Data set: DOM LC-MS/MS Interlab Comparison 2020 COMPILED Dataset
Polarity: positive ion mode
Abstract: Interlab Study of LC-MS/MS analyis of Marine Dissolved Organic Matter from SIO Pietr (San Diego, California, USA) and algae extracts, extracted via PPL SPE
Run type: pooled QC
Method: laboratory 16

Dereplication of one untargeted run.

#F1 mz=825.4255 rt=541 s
High [>20%]: [141.0178 [C6H5O4+],437.3408 [C30H45O2+],455.3509 [C30H47O3+],159.0286 [C6H7O5+],85.0282 [C4H5O2+],95.0852 [C7H11+],189.1634 [C14H21+]]
Mid [5-20%]: [203.1798 [C15H23+],149.1318 [C11H17+],109.1009 [C8H13+]]
Annotation?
C42H65O16+; most likely C42H64O16 as [M+H]+. No structure assigned. Estimated probability 0.98.

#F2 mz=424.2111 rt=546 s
High [>20%]: [255.0643 [C15H11O4+],424.2103 [C25H30NO5+ precursor]]
Mid [5-20%]: [272.0907 [C15H14NO4+],257.0798 [C15H13O4+]]
Low [<5%]: [243.0641 [C14H11O4+]]
What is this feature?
Best ion formula, uncertain: C25H30NO5+. Estimated probability 0.82.

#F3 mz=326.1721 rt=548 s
High [>20%]: [326.1713 [C18H25NNaO3+ precursor]]
Mid [5-20%]: [126.1276 [C8H16N+],210.1096 [C9H17NNaO3+],64.0760,91.1002,154.0493 [C7H8NO3+],95.0152,280.1788,108.0671]
Identity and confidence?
C18H25NNaO3+; most likely C18H25NO3 as [M+Na]+. No structure assigned. Another ion of the same compound would help confirm this. Estimated probability 0.92.

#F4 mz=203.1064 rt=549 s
High [>20%]: [203.1060 [C13H15O2+ precursor],161.0956 [C11H13O+ (loss of C2H2O)],185.0955 [C13H13O+ (loss of H2O)]]
Mid [5-20%]: [175.1112 [C12H15O+ (loss of CO)],175.0750 [C11H11O2+ (loss of C2H4)],121.0644 [C8H9O+ (loss of C5H6O)],174.0670 [C11H10O2+•]]
Low [<5%]: [95.0488 [C6H7O+],173.0956 [C12H13O+ (loss of CH2O)],159.0801 [C11H11O+ (loss of C2H4O)]]
What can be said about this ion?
Composition C13H15O2+; not identified further. Estimated probability 0.97.

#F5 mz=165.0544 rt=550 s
High [>20%]: [165.0541 [C9H9O3+ precursor],123.0436 [C7H7O2+ (loss of C2H2O)],137.0594 [C8H9O2+ (loss of CO)]]
Mid [5-20%]: [109.0646 [C7H9O+ (loss of C2O2)],81.0696 [C6H9+ (loss of C3O3)]]
Annotation?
Composition C9H9O3+; not identified further. Estimated probability 1.00.
